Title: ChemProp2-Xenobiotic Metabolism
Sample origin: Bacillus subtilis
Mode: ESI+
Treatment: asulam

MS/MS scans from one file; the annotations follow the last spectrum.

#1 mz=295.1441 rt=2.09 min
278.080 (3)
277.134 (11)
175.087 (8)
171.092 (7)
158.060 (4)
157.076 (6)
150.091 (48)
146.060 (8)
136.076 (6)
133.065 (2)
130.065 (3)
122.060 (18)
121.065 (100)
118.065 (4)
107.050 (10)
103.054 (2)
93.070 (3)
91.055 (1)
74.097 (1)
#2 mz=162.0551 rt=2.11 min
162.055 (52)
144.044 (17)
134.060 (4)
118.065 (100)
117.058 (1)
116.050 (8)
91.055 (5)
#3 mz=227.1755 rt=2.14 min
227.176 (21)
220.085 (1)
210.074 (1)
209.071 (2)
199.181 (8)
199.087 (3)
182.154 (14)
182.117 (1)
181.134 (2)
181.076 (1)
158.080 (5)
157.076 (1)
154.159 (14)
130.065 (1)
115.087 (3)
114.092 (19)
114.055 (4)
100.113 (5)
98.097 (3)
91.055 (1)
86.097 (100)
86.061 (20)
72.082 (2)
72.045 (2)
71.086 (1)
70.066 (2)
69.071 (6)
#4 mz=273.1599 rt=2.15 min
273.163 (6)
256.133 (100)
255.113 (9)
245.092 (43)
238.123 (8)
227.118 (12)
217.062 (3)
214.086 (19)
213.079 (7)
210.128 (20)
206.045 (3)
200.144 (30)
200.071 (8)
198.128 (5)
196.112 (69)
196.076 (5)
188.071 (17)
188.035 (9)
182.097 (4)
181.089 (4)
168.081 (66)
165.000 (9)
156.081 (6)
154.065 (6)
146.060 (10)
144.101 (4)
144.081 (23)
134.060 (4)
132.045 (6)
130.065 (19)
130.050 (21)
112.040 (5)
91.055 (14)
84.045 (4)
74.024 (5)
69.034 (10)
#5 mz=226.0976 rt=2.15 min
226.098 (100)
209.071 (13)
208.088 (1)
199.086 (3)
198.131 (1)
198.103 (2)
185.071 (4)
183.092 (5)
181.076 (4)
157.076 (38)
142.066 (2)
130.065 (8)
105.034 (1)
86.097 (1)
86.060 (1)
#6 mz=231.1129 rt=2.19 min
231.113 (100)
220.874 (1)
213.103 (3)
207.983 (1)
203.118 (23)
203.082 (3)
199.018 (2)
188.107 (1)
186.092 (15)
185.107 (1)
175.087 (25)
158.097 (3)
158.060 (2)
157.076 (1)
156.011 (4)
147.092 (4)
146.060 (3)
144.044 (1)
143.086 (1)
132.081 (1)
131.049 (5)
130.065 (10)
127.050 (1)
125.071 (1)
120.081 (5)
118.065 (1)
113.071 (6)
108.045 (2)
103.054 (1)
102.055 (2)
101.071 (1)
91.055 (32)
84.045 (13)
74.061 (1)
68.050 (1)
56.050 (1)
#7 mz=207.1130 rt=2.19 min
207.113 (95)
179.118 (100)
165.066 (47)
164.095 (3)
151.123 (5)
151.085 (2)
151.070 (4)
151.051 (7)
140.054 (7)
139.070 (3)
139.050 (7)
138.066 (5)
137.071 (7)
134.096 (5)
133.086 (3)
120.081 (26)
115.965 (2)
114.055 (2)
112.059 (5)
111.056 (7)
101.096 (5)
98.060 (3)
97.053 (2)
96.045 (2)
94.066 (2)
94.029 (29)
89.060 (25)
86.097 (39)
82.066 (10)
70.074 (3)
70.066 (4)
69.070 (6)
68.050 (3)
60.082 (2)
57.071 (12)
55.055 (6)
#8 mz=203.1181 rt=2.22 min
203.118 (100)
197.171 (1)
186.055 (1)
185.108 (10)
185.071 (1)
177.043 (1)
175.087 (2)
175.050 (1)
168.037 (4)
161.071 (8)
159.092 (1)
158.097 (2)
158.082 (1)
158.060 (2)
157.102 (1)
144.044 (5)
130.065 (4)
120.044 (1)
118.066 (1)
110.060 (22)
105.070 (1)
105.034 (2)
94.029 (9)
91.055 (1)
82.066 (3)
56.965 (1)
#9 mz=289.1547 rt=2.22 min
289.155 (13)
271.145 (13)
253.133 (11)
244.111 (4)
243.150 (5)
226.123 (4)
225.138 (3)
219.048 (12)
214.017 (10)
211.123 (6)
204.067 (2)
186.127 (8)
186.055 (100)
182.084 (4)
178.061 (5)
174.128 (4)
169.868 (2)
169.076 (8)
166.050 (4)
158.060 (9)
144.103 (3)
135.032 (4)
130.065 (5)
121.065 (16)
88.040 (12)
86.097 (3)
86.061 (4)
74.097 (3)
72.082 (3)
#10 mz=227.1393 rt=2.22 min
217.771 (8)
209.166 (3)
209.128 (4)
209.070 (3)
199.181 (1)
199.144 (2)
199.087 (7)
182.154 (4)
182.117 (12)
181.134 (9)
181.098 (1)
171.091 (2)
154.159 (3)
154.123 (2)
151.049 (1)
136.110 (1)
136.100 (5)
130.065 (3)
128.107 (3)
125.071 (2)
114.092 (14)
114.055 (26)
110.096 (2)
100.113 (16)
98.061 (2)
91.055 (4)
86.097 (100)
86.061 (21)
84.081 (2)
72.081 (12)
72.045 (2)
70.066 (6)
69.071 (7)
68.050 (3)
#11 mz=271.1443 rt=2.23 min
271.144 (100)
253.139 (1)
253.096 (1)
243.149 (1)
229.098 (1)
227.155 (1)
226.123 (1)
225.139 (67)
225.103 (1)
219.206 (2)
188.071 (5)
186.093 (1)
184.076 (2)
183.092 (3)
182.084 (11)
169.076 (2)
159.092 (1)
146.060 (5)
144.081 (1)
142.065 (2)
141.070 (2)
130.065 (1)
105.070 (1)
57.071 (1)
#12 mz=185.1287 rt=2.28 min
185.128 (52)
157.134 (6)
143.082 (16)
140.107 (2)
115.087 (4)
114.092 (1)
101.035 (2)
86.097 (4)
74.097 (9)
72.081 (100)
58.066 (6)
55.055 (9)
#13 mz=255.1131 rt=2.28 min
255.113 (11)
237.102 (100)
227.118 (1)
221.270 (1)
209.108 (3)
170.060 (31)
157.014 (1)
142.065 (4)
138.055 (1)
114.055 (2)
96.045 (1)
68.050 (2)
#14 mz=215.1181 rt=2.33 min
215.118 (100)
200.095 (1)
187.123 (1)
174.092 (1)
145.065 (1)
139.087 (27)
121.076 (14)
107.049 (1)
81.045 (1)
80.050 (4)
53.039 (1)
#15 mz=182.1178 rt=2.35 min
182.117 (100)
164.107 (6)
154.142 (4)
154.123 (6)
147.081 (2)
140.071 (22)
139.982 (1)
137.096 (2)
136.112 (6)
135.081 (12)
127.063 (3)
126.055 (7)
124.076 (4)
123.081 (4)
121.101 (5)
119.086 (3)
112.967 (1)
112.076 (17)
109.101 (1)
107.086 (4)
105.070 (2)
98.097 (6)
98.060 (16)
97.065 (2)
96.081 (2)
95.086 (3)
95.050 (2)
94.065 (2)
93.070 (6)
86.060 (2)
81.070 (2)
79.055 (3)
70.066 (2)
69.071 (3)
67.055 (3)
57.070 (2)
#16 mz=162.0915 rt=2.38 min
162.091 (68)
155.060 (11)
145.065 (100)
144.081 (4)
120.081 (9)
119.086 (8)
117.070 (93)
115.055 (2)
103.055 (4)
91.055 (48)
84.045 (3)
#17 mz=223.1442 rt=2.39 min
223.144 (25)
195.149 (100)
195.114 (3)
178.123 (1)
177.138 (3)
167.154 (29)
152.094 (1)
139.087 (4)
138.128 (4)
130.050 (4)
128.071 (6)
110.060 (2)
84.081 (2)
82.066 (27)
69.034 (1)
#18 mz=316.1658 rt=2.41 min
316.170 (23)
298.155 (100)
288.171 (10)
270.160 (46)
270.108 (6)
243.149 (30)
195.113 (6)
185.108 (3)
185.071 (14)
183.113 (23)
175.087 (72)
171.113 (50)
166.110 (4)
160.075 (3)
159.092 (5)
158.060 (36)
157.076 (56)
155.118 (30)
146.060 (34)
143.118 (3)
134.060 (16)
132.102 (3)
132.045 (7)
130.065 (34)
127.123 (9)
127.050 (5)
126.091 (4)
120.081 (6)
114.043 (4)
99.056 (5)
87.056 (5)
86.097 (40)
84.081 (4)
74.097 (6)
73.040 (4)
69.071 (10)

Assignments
1 (295.1441): C18H19N2O2+; most likely C18H18N2O2 as [M+H]+. No structure assigned. Confidence 0.94.
Ranked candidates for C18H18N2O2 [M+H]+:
  O=C(CNCCc1ccc(O)cc1)c1c[nH]c2ccccc12 (in silico): 0.22
  not listed: 0.78
Peak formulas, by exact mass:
  277.134 C18H17N2O+
  175.087 C10H11N2O+
  171.092 C11H11N2+
  157.076 C10H9N2+
  150.091 C9H12NO+
  146.060 C9H8NO+
  136.076 C8H10NO+
  122.060 C7H8NO+
  121.065 C8H9O+
  118.065 C8H8N+
  107.050 C7H7O+
2 (162.0551): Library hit: Indole-3-carboxylic acid; C9H7NO2; [M+H]+; c1cccc2[nH]cc(C(=O)O)c12. Class: Organoheterocyclic compounds > Indoles and derivatives.
Peak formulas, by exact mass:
  162.055 C9H8NO2+ precursor
  144.044 C9H6NO+
  134.060 C8H8NO+
  118.065 C8H8N+
  116.050 C8H6N+
  91.055 C7H7+
3 (227.1755): Ion formula C12H23N2O2+; adduct and structure open. Class: Carboxylic acids and derivatives. Confidence 1.00.
Peak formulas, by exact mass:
  227.176 C12H23N2O2+ precursor
  199.181 C11H23N2O+
  182.154 C11H20NO+
  154.159 C10H20N+
  114.092 C6H12NO+
  114.055 C5H8NO2+
  100.113 C6H14N+
  86.097 C5H12N+
  86.061 C4H8NO+
  69.071 C5H9+
4 (273.1599): C16H21N2O2+; most likely C16H20N2O2 as [M+H]+. No structure assigned. Confidence 0.88.
Peak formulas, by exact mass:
  273.163 C16H21N2O2+ precursor
  256.133 C16H18NO2+
  238.123 C16H16NO+
  227.118 C14H15N2O+
  214.086 C13H12NO2+
  210.128 C15H16N+
  200.144 C14H18N+
  200.071 C12H10NO2+
  198.128 C14H16N+
  196.112 C14H14N+
  196.076 C13H10NO+
  188.071 C11H10NO2+
  168.081 C12H10N+
  156.081 C11H10N+
  154.065 C11H8N+
  146.060 C9H8NO+
  144.081 C10H10N+
  134.060 C8H8NO+
  132.045 C8H6NO+
  130.065 C9H8N+
  112.040 C5H6NO2+
  91.055 C7H7+
  74.024 C2H4NO2+
  69.034 C4H5O+
5 (226.0976): C13H12N3O+; most likely C13H11N3O as [M+H]+. No structure assigned. Confidence 0.99.
Ranked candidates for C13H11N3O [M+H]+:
  5-[(Z)-indol-3-ylidenemethyl]-2-methyl-1H-imidazol-4-ol, Cc1nc(O)c(C=C2C=Nc3ccccc32)[nH]1: 0.48
  5-(indol-2-ylidenemethyl)-2-methyl-1H-imidazol-4-ol, Cc1nc(O)c(C=C2C=c3ccccc3=N2)[nH]1: 0.17
  not listed: 0.35
Peak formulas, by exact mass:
  226.098 C13H12N3O+ precursor
  209.071 C13H9N2O+
  198.103 C12H12N3+
  185.071 C11H9N2O+
  183.092 C12H11N2+
  181.076 C12H9N2+
  157.076 C10H9N2+
  142.066 C10H8N+
  130.065 C9H8N+
6 (231.1129): Ion formula C13H15N2O2+; adduct and structure open.
Peak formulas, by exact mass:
  231.113 C13H15N2O2+ precursor
  213.103 C13H13N2O+
  203.118 C12H15N2O+
  203.082 C11H11N2O2+
  186.092 C12H12NO+
  185.107 C12H13N2+
  175.087 C10H11N2O+
  158.097 C11H12N+
  158.060 C10H8NO+
  147.092 C9H11N2+
  146.060 C9H8NO+
  131.049 C9H7O+
  130.065 C9H8N+
  120.081 C8H10N+
  118.065 C8H8N+
  113.071 C5H9N2O+
  108.045 C6H6NO+
  102.055 C4H8NO2+
  91.055 C7H7+
  84.045 C4H6NO+
7 (207.1130): Ion formula C11H15N2O2+; adduct and structure open. Confidence 0.99.
Ranked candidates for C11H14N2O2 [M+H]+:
  CC(C)CC1NC(=O)c2cccn2C1=O: 0.25
  CCC(C)C1NC(=O)c2cccn2C1=O (in silico): 0.03
  not listed: 0.72
Peak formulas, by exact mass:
  207.113 C11H15N2O2+ precursor
  179.118 C10H15N2O+
  165.066 C8H9N2O2+
  151.123 C9H15N2+
  151.051 C7H7N2O2+
  139.050 C6H7N2O2+
  137.071 C7H9N2O+
  134.096 C9H12N+
  120.081 C8H10N+
  111.056 C5H7N2O+
  94.029 C5H4NO+
  86.097 C5H12N+
  82.066 C5H8N+
  70.066 C4H8N+
  69.070 C5H9+
  57.071 C4H9+
  55.055 C4H7+
8 (203.1181): Ion formula C12H15N2O+; adduct and structure open.
Peak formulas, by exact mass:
  203.118 C12H15N2O+ precursor
  185.108 C12H13N2+
  175.087 C10H11N2O+
  161.071 C9H9N2O+
  159.092 C10H11N2+
  158.097 C11H12N+
  158.060 C10H8NO+
  144.044 C9H6NO+
  130.065 C9H8N+
  120.044 C7H6NO+
  118.066 C8H8N+
  110.060 C6H8NO+
  105.070 C8H9+
  105.034 C7H5O+
  94.029 C5H4NO+
  91.055 C7H7+
  82.066 C5H8N+
9 (289.1547): C16H21N2O3+; most likely C16H20N2O3 as [M+H]+. No structure assigned. Confidence 0.93.
Peak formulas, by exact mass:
  289.155 C16H21N2O3+ precursor
  271.145 C16H19N2O2+
  253.133 C16H17N2O+
  243.150 C15H19N2O+
  211.123 C14H15N2+
  186.127 C13H16N+
  186.055 C11H8NO2+
  174.128 C12H16N+
  169.076 C11H9N2+
  166.050 C8H8NO3+
  158.060 C10H8NO+
  130.065 C9H8N+
  121.065 C8H9O+
  88.040 C3H6NO2+
  86.061 C4H8NO+
10 (227.1393): C11H19N2O3+; most likely C11H18N2O3 as [M+H]+. No structure assigned. Class: Carboxylic acids and derivatives.
Ranked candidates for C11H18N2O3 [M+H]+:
  cyclo(L-Leu-L-4-Hyp), CC(C)CC1NC(=O)C2CC(O)CN2C1=O: 0.15
  CC(C)CC1NC(=O)C2C(O)CCN2C1=O: 0.11
  CCC(C)C1NC(=O)C2CC(O)CN2C1=O: 0.06
  CCC(C)C1NC(=O)C2C(O)CCN2C1=O: 0.04
  CC(C)CC1N=C(O)C2CCC(O)N2C1=O: 0.03
  not listed: 0.61
Peak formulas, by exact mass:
  209.128 C11H17N2O2+
  182.117 C10H16NO2+
  181.134 C10H17N2O+
  114.092 C6H12NO+
  114.055 C5H8NO2+
  100.113 C6H14N+
  86.097 C5H12N+
  86.061 C4H8NO+
  72.081 C4H10N+
  70.066 C4H8N+
  69.071 C5H9+
11 (271.1443): Ion formula C16H19N2O2+; adduct and structure open.
Peak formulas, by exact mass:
  271.144 C16H19N2O2+ precursor
  225.139 C15H17N2+
  188.071 C11H10NO2+
  182.084 C12H10N2+•
  146.060 C9H8NO+
12 (185.1287): C9H17N2O2+; most likely C9H16N2O2 as [M+H]+. No structure assigned.
Ranked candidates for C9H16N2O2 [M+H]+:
  5-propan-2-yl-3-propylimidazolidine-2,4-dione, CCCN1C(=O)NC(C(C)C)C1=O: 0.14
  not listed: 0.86
Peak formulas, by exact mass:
  185.128 C9H17N2O2+ precursor
  157.134 C8H17N2O+
  143.082 C6H11N2O2+
  86.097 C5H12N+
  74.097 C4H12N+
  72.081 C4H10N+
  58.066 C3H8N+
  55.055 C4H7+
13 (255.1131): C15H15N2O2+; most likely C15H14N2O2 as [M+H]+. No structure assigned. Confidence 0.86.
Peak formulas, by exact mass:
  255.113 C15H15N2O2+ precursor
  237.102 C15H13N2O+
  170.060 C11H8NO+
  142.065 C10H8N+
14 (215.1181): Ion formula C13H15N2O+; adduct and structure open. Possibly formed in the source. Confidence 1.00.
Peak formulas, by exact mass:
  215.118 C13H15N2O+ precursor
  139.087 C7H11N2O+
  121.076 C7H9N2+
  80.050 C5H6N+
15 (182.1178): Ion formula C10H16NO2+; adduct and structure open. Confidence 0.99.
Peak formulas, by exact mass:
  182.117 C10H16NO2+ precursor
  164.107 C10H14NO+
  154.123 C9H16NO+
  147.081 C10H11O+
  140.071 C7H10NO2+
  137.096 C9H13O+
  136.112 C9H14N+
  135.081 C9H11O+
  126.055 C6H8NO2+
  124.076 C7H10NO+
  123.081 C8H11O+
  121.101 C9H13+
  119.086 C9H11+
  112.076 C6H10NO+
  109.101 C8H13+
  107.086 C8H11+
  105.070 C8H9+
  98.097 C6H12N+
  98.060 C5H8NO+
  97.065 C6H9O+
  96.081 C6H10N+
  95.086 C7H11+
  95.050 C6H7O+
  94.065 C6H8N+
  93.070 C7H9+
  86.060 C4H8NO+
  81.070 C6H9+
  79.055 C6H7+
  70.066 C4H8N+
  69.071 C5H9+
  67.055 C5H7+
  57.070 C4H9+
16 (162.0915): Ion formula C10H12NO+; adduct and structure open. Confidence 0.99.
Peak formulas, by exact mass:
  162.091 C10H12NO+ precursor
  145.065 C10H9O+
  120.081 C8H10N+
  119.086 C9H11+
  117.070 C9H9+
  91.055 C7H7+
17 (223.1442): Ion formula C12H19N2O2+; adduct and structure open. Class: Carboxylic acids and derivatives. Confidence 1.00.
Peak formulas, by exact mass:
  223.144 C12H19N2O2+ precursor
  195.149 C11H19N2O+
  167.154 C10H19N2+
  138.128 C9H16N+
  128.071 C6H10NO2+
  82.066 C5H8N+
18 (316.1658): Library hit: CC(C)CC1NC(=O)C2CC3(O)c4ccccc4NC3N2C1=O; C17H21N3O3; [M+H]+. A positional isomer or stereoisomer could give the same spectrum. Class: Organoheterocyclic compounds > Indoles and derivatives.
Peak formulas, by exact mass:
  316.170 C17H22N3O3+ precursor
  298.155 C17H20N3O2+
  288.171 C16H22N3O2+
  270.160 C16H20N3O+
  243.149 C15H19N2O+
  195.113 C10H15N2O2+
  185.071 C11H9N2O+
  183.113 C9H15N2O2+
  175.087 C10H11N2O+
  171.113 C8H15N2O2+
  159.092 C10H11N2+
  158.060 C10H8NO+
  157.076 C10H9N2+
  155.118 C8H15N2O+
  146.060 C9H8NO+
  143.118 C7H15N2O+
  134.060 C8H8NO+
  132.045 C8H6NO+
  130.065 C9H8N+
  127.123 C7H15N2+
  126.091 C7H12NO+
  120.081 C8H10N+
  86.097 C5H12N+
  84.081 C5H10N+
  73.040 C2H5N2O+
